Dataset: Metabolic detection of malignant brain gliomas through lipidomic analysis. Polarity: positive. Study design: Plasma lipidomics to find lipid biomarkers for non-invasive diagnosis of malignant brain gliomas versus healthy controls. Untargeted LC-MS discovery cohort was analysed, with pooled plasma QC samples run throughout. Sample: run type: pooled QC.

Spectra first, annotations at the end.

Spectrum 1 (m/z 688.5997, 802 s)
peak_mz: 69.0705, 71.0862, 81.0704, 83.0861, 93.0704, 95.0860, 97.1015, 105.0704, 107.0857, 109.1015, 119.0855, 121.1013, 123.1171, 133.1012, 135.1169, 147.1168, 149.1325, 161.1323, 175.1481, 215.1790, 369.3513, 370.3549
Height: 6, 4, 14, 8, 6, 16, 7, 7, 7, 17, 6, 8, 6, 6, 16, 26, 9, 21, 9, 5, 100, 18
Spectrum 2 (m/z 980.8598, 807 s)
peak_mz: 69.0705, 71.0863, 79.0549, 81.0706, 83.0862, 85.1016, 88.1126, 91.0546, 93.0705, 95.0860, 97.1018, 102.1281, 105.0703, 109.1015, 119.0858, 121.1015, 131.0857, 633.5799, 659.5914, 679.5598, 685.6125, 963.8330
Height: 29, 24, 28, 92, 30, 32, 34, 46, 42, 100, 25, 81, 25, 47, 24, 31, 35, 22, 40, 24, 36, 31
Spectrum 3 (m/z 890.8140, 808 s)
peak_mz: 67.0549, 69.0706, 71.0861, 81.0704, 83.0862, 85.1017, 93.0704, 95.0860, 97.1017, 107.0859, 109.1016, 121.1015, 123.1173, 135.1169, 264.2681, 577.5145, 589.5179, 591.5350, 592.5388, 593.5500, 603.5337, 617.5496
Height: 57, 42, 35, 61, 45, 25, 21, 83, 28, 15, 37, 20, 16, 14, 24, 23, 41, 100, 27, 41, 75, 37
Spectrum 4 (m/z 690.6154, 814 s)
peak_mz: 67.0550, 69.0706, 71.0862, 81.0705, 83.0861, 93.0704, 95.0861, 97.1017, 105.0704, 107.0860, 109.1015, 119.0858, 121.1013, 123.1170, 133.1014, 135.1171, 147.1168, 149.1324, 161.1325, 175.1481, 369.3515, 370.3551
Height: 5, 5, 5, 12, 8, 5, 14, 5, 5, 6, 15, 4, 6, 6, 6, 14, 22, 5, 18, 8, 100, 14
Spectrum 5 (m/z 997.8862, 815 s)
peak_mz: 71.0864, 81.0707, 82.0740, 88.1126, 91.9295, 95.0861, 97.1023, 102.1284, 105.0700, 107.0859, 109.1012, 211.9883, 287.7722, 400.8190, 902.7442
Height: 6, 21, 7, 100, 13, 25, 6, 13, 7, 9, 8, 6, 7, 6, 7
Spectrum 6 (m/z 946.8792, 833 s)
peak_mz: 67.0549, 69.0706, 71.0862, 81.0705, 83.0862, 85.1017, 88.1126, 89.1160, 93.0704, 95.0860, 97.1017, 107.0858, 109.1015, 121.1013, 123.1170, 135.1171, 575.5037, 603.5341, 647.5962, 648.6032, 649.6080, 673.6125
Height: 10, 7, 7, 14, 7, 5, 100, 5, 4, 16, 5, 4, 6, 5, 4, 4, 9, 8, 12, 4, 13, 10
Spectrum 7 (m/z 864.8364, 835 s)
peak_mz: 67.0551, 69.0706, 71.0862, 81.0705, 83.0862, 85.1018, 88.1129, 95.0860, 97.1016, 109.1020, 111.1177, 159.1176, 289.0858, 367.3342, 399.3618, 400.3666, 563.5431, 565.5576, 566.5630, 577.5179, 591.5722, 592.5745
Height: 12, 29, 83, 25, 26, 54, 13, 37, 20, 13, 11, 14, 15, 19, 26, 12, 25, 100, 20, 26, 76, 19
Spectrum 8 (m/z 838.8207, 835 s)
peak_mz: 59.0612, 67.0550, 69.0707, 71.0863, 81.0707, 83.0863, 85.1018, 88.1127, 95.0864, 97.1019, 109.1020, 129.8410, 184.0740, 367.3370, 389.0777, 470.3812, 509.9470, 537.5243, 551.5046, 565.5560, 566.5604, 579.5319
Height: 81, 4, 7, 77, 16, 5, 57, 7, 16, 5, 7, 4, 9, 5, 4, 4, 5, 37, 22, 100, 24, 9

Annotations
1 (688.5997): The ion is C45H79NNaO2+. This ion alone may not settle the call.
Annotated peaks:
  m/z 69.0705 C5H9+
  m/z 71.0862 C5H11+
  m/z 81.0704 C6H9+
  m/z 83.0861 C6H11+
  m/z 93.0704 C7H9+
  m/z 95.0860 C7H11+
  m/z 97.1015 C7H13+
  m/z 105.0704 C8H9+
  m/z 107.0857 C8H11+
  m/z 109.1015 C8H13+
  m/z 119.0855 C9H11+
  m/z 121.1013 C9H13+
  m/z 123.1171 C9H15+
  m/z 133.1012 C10H13+
  m/z 135.1169 C10H15+
  m/z 147.1168 C11H15+
  m/z 149.1325 C11H17+
  m/z 161.1323 C12H17+
  m/z 175.1481 C13H19+
2 (980.8598): The ion is C63H114NO6+.
Annotated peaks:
  m/z 69.0705 C5H9+
  m/z 71.0863 C5H11+
  m/z 79.0549 C6H7+
  m/z 81.0706 C6H9+
  m/z 83.0862 C6H11+
  m/z 85.1016 C6H13+
  m/z 91.0546 C7H7+
  m/z 93.0705 C7H9+
  m/z 95.0860 C7H11+
  m/z 97.1018 C7H13+
  m/z 105.0703 C8H9+
  m/z 109.1015 C8H13+
  m/z 119.0858 C9H11+
  m/z 121.1015 C9H13+
  m/z 131.0857 C10H11+
  m/z 633.5799 C41H77O4+
  m/z 659.5914 C42H77NO4+•
  m/z 679.5598 C44H73NO4+•
  m/z 685.6125 C45H81O4+
3 (890.8140): The ion is C56H108NO6+. (p = 1.00).
Annotated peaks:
  m/z 67.0549 C5H7+
  m/z 69.0706 C5H9+
  m/z 71.0861 C5H11+
  m/z 81.0704 C6H9+
  m/z 83.0862 C6H11+
  m/z 85.1017 C6H13+
  m/z 93.0704 C7H9+
  m/z 95.0860 C7H11+
  m/z 97.1017 C7H13+
  m/z 107.0859 C8H11+
  m/z 109.1016 C8H13+
  m/z 121.1015 C9H13+
  m/z 123.1173 C9H15+
  m/z 135.1169 C10H15+
  m/z 264.2681 C18H34N+
  m/z 589.5179 C38H69O4+
  m/z 591.5350 C38H71O4+
  m/z 593.5500 C38H73O4+
  m/z 603.5337 C39H71O4+
  m/z 617.5496 C40H73O4+
4 (690.6154): The ion is C45H81NNaO2+. This ion alone may not settle the call. (p = 0.96).
Annotated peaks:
  m/z 67.0550 C5H7+
  m/z 69.0706 C5H9+
  m/z 71.0862 C5H11+
  m/z 81.0705 C6H9+
  m/z 83.0861 C6H11+
  m/z 93.0704 C7H9+
  m/z 95.0861 C7H11+
  m/z 97.1017 C7H13+
  m/z 105.0704 C8H9+
  m/z 107.0860 C8H11+
  m/z 109.1015 C8H13+
  m/z 119.0858 C9H11+
  m/z 121.1013 C9H13+
  m/z 123.1170 C9H15+
  m/z 133.1014 C10H13+
  m/z 135.1171 C10H15+
  m/z 147.1168 C11H15+
  m/z 149.1324 C11H17+
  m/z 161.1325 C12H17+
  m/z 175.1481 C13H19+
5 (997.8862): The ion is C63H117N2O6+. This ion alone may not settle the call. (p = 0.93).
Annotated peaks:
  m/z 71.0864 C5H11+
  m/z 81.0707 C6H9+
  m/z 88.1126 C5H14N+
  m/z 95.0861 C7H11+
  m/z 97.1023 C7H13+
  m/z 102.1284 C6H16N+
  m/z 105.0700 C8H9+
  m/z 107.0859 C8H11+
  m/z 109.1012 C8H13+
6 (946.8792): The ion is C60H116NO6+. Likely class: Glycerolipids. (p = 0.95).
Annotated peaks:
  m/z 67.0549 C5H7+
  m/z 69.0706 C5H9+
  m/z 71.0862 C5H11+
  m/z 81.0705 C6H9+
  m/z 83.0862 C6H11+
  m/z 85.1017 C6H13+
  m/z 95.0860 C7H11+
  m/z 97.1017 C7H13+
  m/z 109.1015 C8H13+
  m/z 121.1013 C9H13+
  m/z 575.5037 C37H67O4+
  m/z 603.5341 C39H71O4+
  m/z 647.5962 C42H79O4+
  m/z 673.6125 C44H81O4+
7 (864.8364): C55H110NO5+; most likely C55H106O5 as [M+NH4]+. No structure assigned. (p = 0.97).
Annotated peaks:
  m/z 67.0551 C5H7+
  m/z 69.0706 C5H9+
  m/z 71.0862 C5H11+
  m/z 81.0705 C6H9+
  m/z 83.0862 C6H11+
  m/z 85.1018 C6H13+
  m/z 95.0860 C7H11+
  m/z 97.1016 C7H13+
  m/z 109.1020 C8H13+
  m/z 111.1177 C8H15+
  m/z 159.1176 C12H15+
  m/z 399.3618 C28H47O+
  m/z 563.5431 C37H71O3+
  m/z 565.5576 C37H73O3+
  m/z 591.5722 C39H75O3+
8 (838.8207): C53H108NO5+; most likely C53H104O5 as [M+NH4]+. No structure assigned. (p = 0.99).
Annotated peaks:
  m/z 69.0707 C5H9+
  m/z 71.0863 C5H11+
  m/z 81.0707 C6H9+
  m/z 83.0863 C6H11+
  m/z 85.1018 C6H13+
  m/z 95.0864 C7H11+
  m/z 97.1019 C7H13+
  m/z 109.1020 C8H13+
  m/z 367.3370 C27H43+
  m/z 537.5243 C35H69O3+
  m/z 565.5560 C37H73O3+
